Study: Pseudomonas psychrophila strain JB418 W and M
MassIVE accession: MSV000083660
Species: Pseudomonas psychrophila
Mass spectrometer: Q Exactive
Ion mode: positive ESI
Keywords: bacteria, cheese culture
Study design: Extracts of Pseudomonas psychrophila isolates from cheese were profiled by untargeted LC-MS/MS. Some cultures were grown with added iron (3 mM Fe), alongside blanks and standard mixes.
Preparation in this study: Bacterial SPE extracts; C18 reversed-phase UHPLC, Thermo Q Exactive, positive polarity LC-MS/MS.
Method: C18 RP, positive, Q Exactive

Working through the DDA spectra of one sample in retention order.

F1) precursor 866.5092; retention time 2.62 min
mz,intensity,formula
70.0654,100,C4H8N+
72.0811,100,C4H10N+
86.0965,23,C5H12N+
112.0870,8,C5H10N3+
127.0864,15,C6H11N2O+
155.0814,22,C7H11N2O2+
169.1335,51,C9H17N2O+
175.1188,33,C6H15N4O2+
181.0971,12,C9H13N2O2+
197.1278,18,C10H17N2O2+
199.1076,25,C9H15N2O3+
209.0922,13,C10H13N2O3+
227.1029,10,C10H15N2O4+
280.1659,8,C14H22N3O3+
ID: Ion formula C39H68N11O11+; adduct and structure open. Likely class: Polypeptides. (p = 0.94)

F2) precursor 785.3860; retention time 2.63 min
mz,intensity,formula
70.0654,64,C4H8N+
84.0809,63,C5H10N+
86.0965,37,C5H12N+
104.0529,23,C4H10NS+
129.1022,57,C6H13N2O+
153.1022,95,C8H13N2O+
189.1234,19,C8H17N2O3+
201.1055,100,
205.0972,13,
217.1370,26,C10H21N2OS+
222.1239,23,C11H16N3O2+
229.1006,97,
240.1342,26,C11H18N3O3+
417.2165,24,
ID: C34H57N8O11S+; most likely C34H56N8O11S as [M+H]+. No structure assigned. Likely class: Polypeptides. (p = 0.94)

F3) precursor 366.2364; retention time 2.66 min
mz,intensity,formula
86.0965,2,C5H12N+
108.0785,2,C5H11NNa+
140.0681,16,C5H11NNaO2+
154.0838,9,C6H13NNaO2+
164.0682,10,C7H11NNaO2+
267.1679,45,C12H24N2NaO3+ loss of C5H9NO
268.1712,3,
366.2365,100,precursor
ID: C17H33N3NaO4+; most likely C17H33N3O4 as [M+Na]+. No structure assigned. (p = 0.98)

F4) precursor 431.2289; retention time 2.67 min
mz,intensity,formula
70.0654,86,C4H8N+
72.0810,16,C4H10N+
86.0965,15,C5H12N+
116.0706,50,C5H10NO2+
120.0807,94,C8H10N+
141.1021,88,C7H13N2O+
169.0971,100,C8H13N2O2+
217.1339,20,C13H17N2O+
245.1284,14,C14H17N2O2+ loss of C8H14N2O3
263.1390,27,C14H19N2O3+ loss of C8H12N2O2
316.1655,24,C17H22N3O3+ loss of C5H9NO2
360.1918,5,C19H26N3O4+ loss of C3H5NO
431.2288,10,precursor
ID: C22H31N4O5+; most likely C22H30N4O5 as [M+H]+. No structure assigned. Likely class: Polypeptides. (p = 0.99).
Chance of each structure for C22H30N4O5 [M+H]+: 0.22 CC(N)C(=O)N1CCCC1C(=O)NC(Cc1ccccc1)C(=O)N1CCCC1C(=O)O (in silico); 0.78 something else

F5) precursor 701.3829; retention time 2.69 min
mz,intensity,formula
72.0810,79,C4H10N+
86.0965,100,C5H12N+
87.0553,37,C3H7N2O+
102.0549,12,C4H8NO2+
185.1647,67,C10H21N2O+
213.1596,37,C11H21N2O2+
216.0983,16,C8H14N3O4+
226.0821,32,C9H12N3O4+
228.1343,17,C10H18N3O3+
229.1181,13,C10H17N2O4+
244.0927,52,C9H14N3O5+
246.1449,15,C10H20N3O4+
327.2027,17,C15H27N4O4+
359.1189,13,
ID: C30H53N8O11+; most likely C30H52N8O11 as [M+H]+. No structure assigned. Likely class: Carboxylic acids and derivatives. (p = 0.99)

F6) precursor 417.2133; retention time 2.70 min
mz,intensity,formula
70.0654,36,C4H8N+
116.0706,23,C5H10NO2+
120.0807,36,C8H10N+
127.0865,89,C6H11N2O+
155.0814,100,C7H11N2O2+
263.1392,6,C14H19N2O3+ loss of C7H10N2O2
274.1550,9,C15H20N3O2+ loss of C6H9NO3
302.1498,19,C16H20N3O3+ loss of C5H9NO2
ID: C21H29N4O5+; most likely C21H28N4O5 as [M+H]+. No structure assigned. Likely class: Polypeptides. (p = 1.00).
Chance of each structure for C21H28N4O5 [M+H]+: 0.21 NCC(=O)N1CCCC1C(=O)NC(Cc1ccccc1)C(=O)N1CCCC1C(=O)O (in silico); 0.79 something else

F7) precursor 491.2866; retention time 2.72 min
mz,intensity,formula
70.0654,100,C4H8N+
72.0810,7,C4H10N+
86.0965,16,C5H12N+
185.1648,9,C10H21N2O+
279.1339,74,C14H19N2O4+
280.1371,5,
ID: C25H39N4O6+; most likely C25H38N4O6 as [M+H]+. No structure assigned. (p = 0.99).
Chance of each structure for C25H38N4O6 [M+H]+: 0.08 CCC(C)C(N)C(=O)NC(C(=O)N1CCCC1C(=O)NC(Cc1ccc(O)cc1)C(=O)O)C(C)C (in silico); 0.03 CCC(C)C(NC(=O)C(N)C(C)C)C(=O)N1CCCC1C(=O)NC(Cc1ccc(O)cc1)C(=O)O (in silico); 0.89 something else

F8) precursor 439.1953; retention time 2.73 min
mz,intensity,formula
70.0654,3,C4H8N+
177.0635,3,C7H10N2NaO2+
188.0684,5,C9H11NNaO2+
195.0740,25,C7H12N2NaO3+
296.1370,15,C15H19N3NaO2+ loss of C6H9NO3
324.1319,5,C16H19N3NaO3+ loss of C5H9NO2
342.1425,51,C16H21N3NaO4+ loss of C5H7NO
343.1454,5,
439.1953,100,precursor
ID: C21H28N4NaO5+; most likely C21H28N4O5 as [M+Na]+. No structure assigned. (p = 0.99).
Chance of each structure for C21H28N4O5 [M+Na]+: 0.16 NCC(=O)N1CCCC1C(=O)NC(Cc1ccccc1)C(=O)N1CCCC1C(=O)O (in silico); 0.84 something else

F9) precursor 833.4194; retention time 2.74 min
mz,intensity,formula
70.0654,19,C4H8N+
116.0706,27,C5H10NO2+
120.0807,40,C8H10N+
127.0865,65,C6H11N2O+
155.0815,100,C7H11N2O2+
263.1391,13,C14H19N2O3+
274.1550,9,C15H20N3O2+
302.1499,46,C16H20N3O3+
417.2132,27,
ID: Ion formula C42H57N8O10+; adduct and structure open. (p = 0.98).
Chance of each structure for C21H28N4O5 [2M+H]+: 0.22 NCC(=O)N1CCCC1C(=O)NC(Cc1ccccc1)C(=O)N1CCCC1C(=O)O (in silico); 0.78 something else

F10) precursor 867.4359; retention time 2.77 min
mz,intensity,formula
70.0654,48,C4H8N+
84.0809,35,C5H10N+
86.0965,11,C5H12N+
110.0713,100,C5H8N3+
129.1022,68,C6H13N2O+
166.0606,7,C7H8N3O2+
176.1181,13,C10H14N3+
207.1493,12,C12H19N2O+
226.1187,7,C10H16N3O3+
235.1192,18,C11H15N4O2+
263.1388,22,C14H19N2O3+
364.1773,10,C20H22N5O2+
450.2347,12,
605.3035,6,C27H41N8O8+
ID: C41H59N10O11+; most likely C41H58N10O11 as [M+H]+. No structure assigned. (p = 0.94)

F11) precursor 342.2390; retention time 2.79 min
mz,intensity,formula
70.0654,100,C4H8N+
86.0965,24,C5H12N+
183.1491,17,C10H19N2O+ loss of C7H13NO3
211.1441,13,C11H19N2O2+ loss of C6H13NO2
229.1548,96,C11H21N2O3+ loss of C6H11NO
230.1586,5,
342.2389,10,precursor
ID: C17H31N3O4, seen as [M+H]+. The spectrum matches diprotin A, CCC(C)C(N)C(=O)N1CCCC1C(=O)NC(C(=O)O)C(C)CC (MSI level 2). Isomers are not excluded.

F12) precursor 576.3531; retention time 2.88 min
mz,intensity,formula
70.0654,100,C4H8N+
86.0965,24,C5H12N+
101.0711,12,C4H9N2O+
110.0713,90,C5H8N3+
116.0706,39,C5H10NO2+
138.0662,10,C6H8N3O+
166.0864,11,C9H12NO2+
178.1339,30,C10H16N3+
183.1492,98,C10H19N2O+
184.1526,9,
211.1441,82,C11H19N2O2+
223.1555,80,C11H19N4O+
251.1503,83,C12H19N4O2+
326.2074,31,C16H28N3O4+
ID: C28H46N7O6+; most likely C28H45N7O6 as [M+H]+. No structure assigned. Likely class: Polypeptides. (p = 0.99).
Chance of each structure for C28H45N7O6 [M+H]+: 0.30 CC(C)CC(NC(=O)C1CCCN1C(=O)C(CC(C)C)NC(=O)C(N)Cc1cnc[nH]1)C(=O)N1CCCC1C(=O)O; 0.04 CC(C)CC(N)C(=O)NC(Cc1cnc[nH]1)C(=O)N1CCCC1C(=O)NC(CC(C)C)C(=O)N1CCCC1C(=O)O (in silico); 0.66 something else

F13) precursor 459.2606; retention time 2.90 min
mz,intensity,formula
70.0654,100,C4H8N+
72.0810,13,C4H10N+
98.0600,8,C5H8NO+
126.0549,8,C6H8NO2+
169.1335,37,C9H17N2O+
197.1284,30,C10H17N2O2+
263.1390,34,C14H19N2O3+ loss of C10H16N2O2
360.1918,29,C19H26N3O4+ loss of C5H9NO
ID: C24H35N4O5+; most likely C24H34N4O5 as [M+H]+. No structure assigned. Likely class: Polypeptides. (p = 1.00).
Chance of each structure for C24H34N4O5 [M+H]+: 0.22 CC(C)C(N)C(=O)N1CCCC1C(=O)N1CCCC1C(=O)NC(Cc1ccccc1)C(=O)O (in silico); 0.78 something else

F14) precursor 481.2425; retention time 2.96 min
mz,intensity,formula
70.0654,19,C4H8N+
72.0810,3,C4H10N+
86.0967,8,C5H12N+
119.0813,4,C4H11N2O2+
138.0526,19,C5H9NNaO2+
159.0914,3,C10H11N2+
188.0684,3,C9H11NNaO2+
213.1239,5,C10H17N2O3+
219.1104,6,C10H16N2NaO2+
235.1050,6,C10H16N2NaO3+
237.1211,29,C10H18N2NaO3+
334.1737,52,C15H25N3NaO4+ loss of C9H9NO
335.1774,4,
481.2424,100,precursor
ID: C24H34N4NaO5+; most likely C24H34N4O5 as [M+Na]+. No structure assigned. Likely class: Polypeptides. (p = 0.94).
Chance of each structure for C24H34N4O5 [M+Na]+: 0.22 CC(C)C(N)C(=O)N1CCCC1C(=O)N1CCCC1C(=O)NC(Cc1ccccc1)C(=O)O (in silico); 0.78 something else

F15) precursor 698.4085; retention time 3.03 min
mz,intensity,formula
70.0655,100,C4H8N+
72.0811,19,C4H10N+
84.0445,16,C4H6NO+
86.0965,19,C5H12N+
101.0710,40,C4H9N2O+
115.0867,18,C5H11N2O+
132.1017,7,C6H14NO2+
183.1493,18,C10H19N2O+
198.1236,10,C9H16N3O2+
211.1441,12,C11H19N2O2+
226.1187,46,C10H16N3O3+
258.1090,12,
355.1614,24,C15H23N4O6+
468.2447,11,C21H34N5O7+
ID: C32H56N7O10+; most likely C32H55N7O10 as [M+H]+. No structure assigned. Likely class: Carboxylic acids and derivatives. (p = 0.97)

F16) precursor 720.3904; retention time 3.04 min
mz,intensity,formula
70.0654,100,C4H8N+
72.0811,19,C4H10N+
86.0966,17,C5H12N+
136.0756,17,C8H10NO+
171.1125,17,C8H15N2O2+
181.0970,47,C9H13N2O2+
199.1075,17,C9H15N2O3+
333.1896,30,C15H26N4NaO3+
379.1953,15,
462.2313,27,
490.2272,17,C21H33N5NaO7+
508.2387,31,C21H35N5NaO8+
607.3065,19,C26H44N6NaO9+ loss of C6H11NO
720.3857,27,precursor
ID: C32H55N7NaO10+; most likely C32H55N7O10 as [M+Na]+. No structure assigned. This ion alone may not settle the call. (p = 0.90)

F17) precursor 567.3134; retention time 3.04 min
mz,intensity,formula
70.0654,100,C4H8N+
72.0811,9,C4H10N+
84.0445,18,C4H6NO+
86.0965,16,C5H12N+
101.0710,35,C4H9N2O+
115.0866,20,C5H11N2O+
183.1492,15,C10H19N2O+
198.1236,10,C9H16N3O2+
211.1443,9,C11H19N2O2+
226.1186,52,C10H16N3O3+
258.1087,8,C10H16N3O5+
355.1613,29,C15H23N4O6+
454.2300,12,C20H32N5O7+ loss of C6H11NO
468.2454,14,C21H34N5O7+ loss of C5H9NO
ID: C26H43N6O8+; most likely C26H42N6O8 as [M+H]+. No structure assigned. Likely class: Carboxylic acids and derivatives. (p = 0.99)

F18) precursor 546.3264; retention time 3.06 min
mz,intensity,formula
70.0654,25,C4H8N+
72.0810,11,C4H10N+
84.0810,4,C5H10N+
86.0966,10,C5H12N+
138.0526,9,C5H9NNaO2+
237.1215,6,C10H18N2NaO3+
253.1525,6,C11H22N2NaO3+
334.1740,3,C15H25N3NaO4+
350.2043,25,
351.2076,4,
403.2678,28,C20H36N4NaO3+ loss of C6H9NO3
449.2737,32,C21H38N4NaO5+ loss of C5H7NO
450.2787,4,
546.3265,100,precursor
ID: C26H45N5NaO6+; most likely C26H45N5O6 as [M+Na]+. No structure assigned. Likely class: Polypeptides. (p = 0.98).
Chance of each structure for C26H45N5O6 [M+Na]+: 0.08 CCC(C)C(N)C(=O)NC(C(=O)N1CCCC1C(=O)NC(C(=O)N1CCCC1C(=O)O)C(C)C)C(C)C (in silico); 0.05 CC(C)CC(NC(=O)C(N)C(C)C)C(=O)N1CCCC1C(=O)NC(C(=O)N1CCCC1C(=O)O)C(C)C; 0.04 CC(C)CC(N)C(=O)NC(C(=O)N1CCCC1C(=O)NC(C(=O)N1CCCC1C(=O)O)C(C)C)C(C)C (in silico); 0.83 something else

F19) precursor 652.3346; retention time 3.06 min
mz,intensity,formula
70.0655,100,C4H8N+
86.0966,13,C5H12N+
136.0757,29,C8H10NO+
183.1492,19,C10H19N2O+
211.1442,21,C11H19N2O2+
233.1280,7,C13H17N2O2+
261.1242,5,C14H17N2O3+
279.1342,47,C14H19N2O4+
280.1377,6,
374.2082,6,C20H28N3O4+
ID: C34H46N5O8+; most likely C34H45N5O8 as [M+H]+. No structure assigned. (p = 1.00).
Chance of each structure for C34H45N5O8 [M+H]+: 0.45 CC(C)CC(N)C(=O)N1CCCC1C(=O)NC(Cc1ccc(O)cc1)C(=O)N1CCCC1C(=O)NC(Cc1ccc(O)cc1)C(=O)O; 0.05 CCC(C)C(N)C(=O)N1CCCC1C(=O)NC(Cc1ccc(O)cc1)C(=O)N1CCCC1C(=O)NC(Cc1ccc(O)cc1)C(=O)O (in silico); 0.50 something else

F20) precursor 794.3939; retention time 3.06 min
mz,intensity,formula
72.0811,100,C4H10N+
84.0446,9,C4H6NO+
84.0808,23,C5H10N+
102.0549,32,C4H8NO2+
120.0808,34,C8H10N+
129.1022,23,C6H13N2O+
130.0501,12,C5H8NO3+
130.0864,11,C6H12NO2+
147.1126,19,C6H15N2O2+
248.1599,17,C10H22N3O4+
283.0927,18,C12H15N2O6+
301.1024,20,C12H17N2O7+
395.2297,6,C19H31N4O5+
400.1707,11,
ID: Ion formula C36H56N7O13+; adduct and structure open. Likely class: Carboxylic acids and derivatives. (p = 0.90)

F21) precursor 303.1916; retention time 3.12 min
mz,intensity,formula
72.0811,34,C4H10N+
86.0965,31,C5H12N+
132.1019,26,C6H14NO2+ loss of C8H13NO3
144.1019,100,C7H14NO2+ loss of C7H13NO3
172.0968,13,C8H14NO3+ loss of C6H13NO2
ID: C14H27N2O5+; most likely C14H26N2O5 as [M+H]+. No structure assigned. (p = 0.96)

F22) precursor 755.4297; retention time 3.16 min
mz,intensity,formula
70.0654,100,C4H8N+
72.0810,8,C4H10N+
86.0965,8,C5H12N+
101.0710,5,C4H9N2O+
115.0866,36,C5H11N2O+
132.1019,4,C6H14NO2+
143.1178,5,C7H15N2O+
198.1236,15,C9H16N3O2+
226.1186,66,C10H16N3O3+
258.1084,7,C10H16N3O5+
355.1611,30,C15H23N4O6+
454.2292,8,
585.3250,6,C26H45N6O9+ loss of C8H14N2O2
ID: C34H59N8O11+; most likely C34H58N8O11 as [M+H]+. No structure assigned. (p = 0.97)

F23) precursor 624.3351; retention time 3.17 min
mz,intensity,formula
70.0654,100,C4H8N+
72.0811,8,C4H10N+
84.0445,6,C4H6NO+
86.0965,18,C5H12N+
101.0710,12,C4H9N2O+
115.0866,39,C5H11N2O+
138.1277,10,C9H16N+
143.1179,6,C7H15N2O+
198.1237,16,C9H16N3O2+
226.1187,65,C10H16N3O3+
258.1080,6,C10H16N3O5+
355.1613,29,C15H23N4O6+
454.2292,7,C20H32N5O7+ loss of C8H14N2O2
ID: C28H46N7O9+; most likely C28H45N7O9 as [M+H]+. No structure assigned. (p = 1.00).
Chance of each structure for C28H45N7O9 [M+H]+: 0.12 CCC(C)C1NC(=O)CNC(=O)C(C(C)C)NC(=O)C(CCC(=O)O)NC(=O)C(CCC(N)=O)NC(=O)C2CCCN2C1=O (in silico); 0.88 something else

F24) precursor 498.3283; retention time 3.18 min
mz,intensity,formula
70.0654,31,C4H8N+
72.0811,14,C4H10N+
86.0965,42,C5H12N+
127.0865,62,C6H11N2O+
155.0814,100,C7H11N2O2+
183.1489,11,C10H19N2O+
185.1645,5,C10H21N2O+
231.1705,9,C11H23N2O3+
240.1707,16,C12H22N3O2+
268.1655,36,C13H22N3O3+
322.2131,4,C17H28N3O3+ loss of C7H16N2O3
339.2393,19,C17H31N4O3+ loss of C7H13NO3
367.2340,12,C18H31N4O4+ loss of C6H13NO2
ID: C24H44N5O6+; most likely C24H43N5O6 as [M+H]+. No structure assigned. Likely class: Polypeptides. (p = 0.99)

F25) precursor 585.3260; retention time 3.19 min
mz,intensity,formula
70.0654,100,C4H8N+
72.0810,11,C4H10N+
84.0445,8,C4H6NO+
86.0965,18,C5H12N+
101.0710,6,C4H9N2O+
110.0712,5,C5H8N3+
115.0866,32,C5H11N2O+
120.0808,5,C8H10N+
132.1019,5,C6H14NO2+
198.1235,15,C9H16N3O2+
226.1187,51,C10H16N3O3+
258.1089,6,C10H16N3O5+
355.1611,27,C15H23N4O6+
454.2292,11,C20H32N5O7+ loss of C6H13NO2
ID: C26H45N6O9+; most likely C26H44N6O9 as [M+H]+. No structure assigned. (p = 1.00)

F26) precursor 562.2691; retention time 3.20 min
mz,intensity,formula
56.0499,12,C3H6N+
70.0654,100,C4H8N+
84.0809,10,C5H10N+
86.0965,20,C5H12N+
120.0808,29,C8H10N+
129.1022,27,C6H13N2O+
141.1021,29,C7H13N2O+
169.0971,22,C8H13N2O2+
181.0970,26,C9H13N2O2+
183.1492,12,C10H19N2O+
227.1027,12,C10H15N2O4+
245.0958,15,
294.1812,17,C15H24N3O3+
358.1792,13,C16H28N3O4S+
ID: C27H40N5O6S+; most likely C27H39N5O6S as [M+H]+. No structure assigned. (p = 0.96)

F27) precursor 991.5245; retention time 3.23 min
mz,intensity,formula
70.0654,100,C4H8N+
120.0808,39,C8H10N+
129.1022,11,C6H13N2O+
130.0864,7,C6H12NO2+
141.1021,36,C7H13N2O+
147.1127,7,C6H15N2O2+
169.0971,31,C8H13N2O2+
199.1076,24,C9H15N2O3+
204.1344,16,C8H18N3O3+
217.1337,18,C13H17N2O+
227.1027,60,C10H15N2O4+
245.1283,10,C14H17N2O2+
326.1711,14,C15H24N3O5+
351.2034,8,
ID: Ion formula C49H71N10O12+; adduct and structure open. (p = 0.92)

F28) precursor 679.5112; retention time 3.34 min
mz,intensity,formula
70.0656,13,C4H8N+
96.0807,28,C6H10N+
113.1075,12,C6H13N2+
114.0914,100,C6H12NO+
209.1648,61,C12H21N2O+
226.1911,15,C12H24N3O+
227.1758,9,C12H23N2O2+
228.1592,29,C12H22NO3+
322.2484,32,C18H32N3O2+
339.2767,9,
341.2439,12,
435.3322,8,C24H43N4O3+
661.4991,8,
679.5105,25,precursor
ID: Ion formula C36H67N6O6+; adduct and structure open. (p = 0.90)

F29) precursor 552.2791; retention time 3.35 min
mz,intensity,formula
188.0688,5,C9H11NNaO2+
195.0742,12,C7H12N2NaO3+
296.1371,26,C15H19N3NaO2+
324.1321,8,C16H19N3NaO3+
342.1425,45,C16H21N3NaO4+
438.2103,5,C21H29N5NaO4+ loss of C6H10O2
439.1952,100,C21H28N4NaO5+ loss of C6H11NO
440.1992,9,
552.2792,90,precursor
ID: C27H39N5NaO6+; most likely C27H39N5O6 as [M+Na]+. No structure assigned. Likely class: Polypeptides. (p = 0.97).
Chance of each structure for C27H39N5O6 [M+Na]+: 0.48 CCC(C)C(NC(=O)C1CCCN1C(=O)C(Cc1ccccc1)NC(=O)C1CCCN1C(=O)CN)C(=O)O; 0.11 CC(C)CC(NC(=O)C1CCCN1C(=O)C(Cc1ccccc1)NC(=O)C1CCCN1C(=O)CN)C(=O)O; 0.41 something else

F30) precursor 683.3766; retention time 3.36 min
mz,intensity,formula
70.0655,7,C4H8N+
84.0445,7,C4H6NO+
86.0965,95,C5H12N+
120.0807,97,C8H10N+
130.0499,42,C5H8NO3+
136.0756,62,C8H10NO+
147.0763,100,C5H11N2O3+
233.1649,91,C14H21N2O+
249.1596,16,C14H21N2O2+
261.1598,85,C15H21N2O2+
276.0868,7,C14H14NO5+
293.1129,9,C14H17N2O5+
310.1396,51,C14H20N3O5+
374.2438,27,C21H32N3O3+
ID: C35H51N6O8+; most likely C35H50N6O8 as [M+H]+. No structure assigned. (p = 1.00)

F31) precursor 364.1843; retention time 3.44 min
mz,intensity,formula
138.0161,5,C4H5NNaO3+
154.0838,13,C6H13NNaO2+
251.1002,67,C10H16N2NaO4+ loss of C6H11NO
252.1031,3,
364.1841,100,precursor
ID: C16H27N3NaO5+; most likely C16H27N3O5 as [M+Na]+. No structure assigned. (p = 0.97)

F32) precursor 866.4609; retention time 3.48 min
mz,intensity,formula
70.0654,100,C4H8N+
72.0810,5,C4H10N+
86.0965,13,C5H12N+
115.0866,44,C5H11N2O+
198.1236,10,C9H16N3O2+
226.1186,75,C10H16N3O3+
258.1087,7,C10H16N3O5+
327.1667,6,C14H23N4O5+
338.1337,6,
355.1613,43,C15H23N4O6+
396.2242,4,C18H30N5O5+
454.2298,9,
ID: Ion formula C39H64N9O13+; adduct and structure open. Likely class: Polypeptides. (p = 0.93)

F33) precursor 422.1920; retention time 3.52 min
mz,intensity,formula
86.0965,100,C5H12N+
107.0491,9,C7H7O+
132.1019,53,C6H14NO2+
136.0756,28,C8H10NO+
143.1178,27,C7H15N2O+
163.0753,5,C10H11O2+
178.0865,6,C10H12NO2+
189.1232,23,C8H17N2O3+
206.0811,41,C11H12NO3+
234.0759,6,C12H12NO4+ loss of C8H16N2O3
ID: C20H28N3O7+; most likely C20H27N3O7 as [M+H]+. No structure assigned. Likely class: Polypeptides. (p = 0.99)
